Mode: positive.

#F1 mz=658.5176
71.0876 6
85.1026 7 C6H13+
87.0454 4
89.0606 46 C4H9O2+
113.1335 6 C8H17+
117.0936 6
127.1493 8 C9H19+
131.0718 4
133.0876 100 C6H13O3+
134.0916 7
175.0983 5 C8H15O4+
177.1146 51
178.1182 4
183.2139 18
184.0751 11 C12H10NO+
221.1412 11
227.2407 7
265.1696 8
271.2645 10 C17H35O2+
283.1798 4
315.2941 9
459.2841 12 C20H43O11+
575.4202 9
616.4421 5
630.4572 4
641.4882 28 C33H69O11+
642.4942 11
658.5167 30 C33H72NO11+ (precursor)
What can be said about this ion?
Ion formula C33H72NO11+; adduct and structure open. Estimated probability 0.99. It comes off at 454 s.

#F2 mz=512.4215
71.0874 6
85.1025 17 C6H13+
89.0607 84 C4H9O2+
90.0644 5
99.1181 5 C7H15+
104.1077 10
113.1335 7 C8H17+
117.0920 4 C6H13O2+
125.0003 4
133.0874 100 C6H13O3+
134.0909 7
135.1029 4
169.1965 11 C12H25+
177.1141 43
178.1186 4
184.0753 11
213.2258 7
221.1418 8
239.1500 5 C10H23O6+
257.2511 10
283.1780 7 C12H27O7+
301.2756 6
327.2058 15
341.3106 5
495.3521 4
495.3944 20 C26H55O8+
496.3972 5
510.3943 8
Best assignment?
Ion formula C26H58NO8+; adduct and structure open. Estimated probability 0.98. It comes off at 448 s.

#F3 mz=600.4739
71.0869 5 C5H11+
85.1021 9 C6H13+
87.0441 3
89.0609 54 C4H9O2+
90.0643 3
99.1173 3
107.0713 3
113.1332 5 C8H17+
117.0925 5 C6H13O2+
127.1499 3
133.0877 100
134.0902 6
135.1009 4
145.0876 3
155.1019 3
169.1972 12
177.1142 49
178.1171 4
213.2247 9
221.1402 10 C10H21O5+
257.2521 10
270.3202 4
301.2773 7
327.2051 5
415.2545 9 C18H39O10+
583.4457 17 C30H63O10+
584.4519 6
600.4755 10 C30H66NO10+ (precursor)
Which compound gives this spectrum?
Ion formula C30H66NO10+; adduct and structure open. Class: Organooxygen compounds. Estimated probability 1.00. It comes off at 447 s.

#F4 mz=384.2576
103.0560 4
123.0451 6 C7H7O2+
131.0505 17 C9H7O+
135.0454 100 C8H7O2+
136.0488 7
145.0651 4
149.0605 4
157.0654 4
161.0619 11
173.0618 4
175.0767 5 C11H11O2+
187.0780 5
283.1717 5 C19H23O2+
384.2571 20 C24H34NO3+ (precursor)
Annotation?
Ion formula C24H34NO3+; adduct and structure open. Estimated probability 1.00. It comes off at 456 s.

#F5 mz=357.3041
67.0556 15 C5H7+
69.0713 15 C5H9+
79.0558 12
81.0712 32 C6H9+
83.0863 32 C6H11+
93.0711 31 C7H9+
95.0869 66 C7H11+
97.0660 15 C6H9O+
97.1025 37 C7H13+
107.0868 32 C8H11+
109.1022 46 C8H13+
111.0820 17 C7H11O+
111.1172 16 C8H15+
121.1024 100 C9H13+
123.1181 16 C9H15+
125.0975 10 C8H13O+
135.1178 88 C10H15+
136.1219 10
139.1137 16
149.1341 54 C11H17+
151.1490 11 C11H19+
163.1504 21
165.1658 12
191.1810 12 C14H23+
247.2444 51 C18H31+
265.2561 63
266.2574 11
339.2937 31
Best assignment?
Ion C21H41O4+, likely [M+H]+ of C21H40O4; structure open. Class: Glycerolipids. Estimated probability 0.99. It comes off at 493 s.

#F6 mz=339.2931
67.0563 6
69.0714 14 C5H9+
79.0560 8
81.0706 19 C6H9+
83.0870 33 C6H11+
93.0710 13 C7H9+
95.0863 31 C7H11+
97.0655 6 C6H9O+
97.1022 14 C7H13+
107.0872 27
109.1029 22
111.0813 7 C7H11O+
111.1194 9
121.1021 27 C9H13+
123.1171 6 C9H15+
125.0965 6 C8H13O+
135.1185 29 C10H15+
139.1131 9 C9H15O+
149.1334 15 C11H17+
151.1504 4
153.1285 6 C10H17O+
163.1498 7 C12H19+
165.1680 5
167.1439 4 C11H19O+
177.1691 4
247.2467 7
265.2562 10
339.2931 100 C21H39O3+ (precursor)
Best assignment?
Ion C21H39O3+, likely [M+H-H2O]+ of C21H40O4; structure open. Estimated probability 0.96. It comes off at 487 s.

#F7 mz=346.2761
79.0559 6
81.0724 11
82.0752 4
91.0539 7 C7H7+
93.0713 15 C7H9+
95.0868 25 C7H11+
97.1023 4 C7H13+
105.0713 8 C8H9+
107.0862 13 C8H11+
109.1033 9
113.0985 4
119.0871 5 C9H11+
121.1028 31 C9H13+
129.0716 4
131.0878 11
133.1032 12
139.1132 12 C9H15O+
141.1290 6 C9H17O+
145.1044 4
147.1190 13
149.0969 9 C10H13O+
157.1041 9
161.1340 5 C12H17+
165.1284 4 C11H17O+
175.1130 5 C12H15O+
179.1445 6 C12H19O+
193.1240 4 C12H17O2+
346.2755 100 C22H36NO2+ (precursor)
What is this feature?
Ion formula C22H36NO2+; adduct and structure open. Estimated probability 0.95. It comes off at 439 s.

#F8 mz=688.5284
85.1032 8
87.0451 6 C4H7O2+
89.0606 47 C4H9O2+
99.1191 6
117.0920 10 C6H13O2+
131.0712 4 C6H11O3+
133.0875 100 C6H13O3+
134.0904 9
169.1976 14
175.1001 5
177.1141 55
178.1180 5
184.0760 17 C12H10NO+
213.2238 8
221.1402 11 C10H21O5+
257.2518 12
270.3182 6 C18H40N+
301.2771 11
337.2763 5
388.2875 5
503.3161 4
671.5035 15
672.5045 7
685.3610 5
685.5029 9
686.3960 4
686.5178 6
688.5288 21 C34H74NO12+ (precursor)
Annotation?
Ion formula C34H74NO12+; adduct and structure open. Estimated probability 0.99. It comes off at 445 s.

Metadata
Source given for the study: food metagenome
Mass spectrometer: maXis
Preparation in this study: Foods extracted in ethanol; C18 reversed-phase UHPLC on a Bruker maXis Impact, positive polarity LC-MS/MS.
Extract: ethanol
Method: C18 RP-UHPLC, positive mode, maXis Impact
Material: food
Dose: 1x dilution
Data set: FOOD Project - Plate 1
Keywords: Global FoodOmics, plate_1, simple and complex
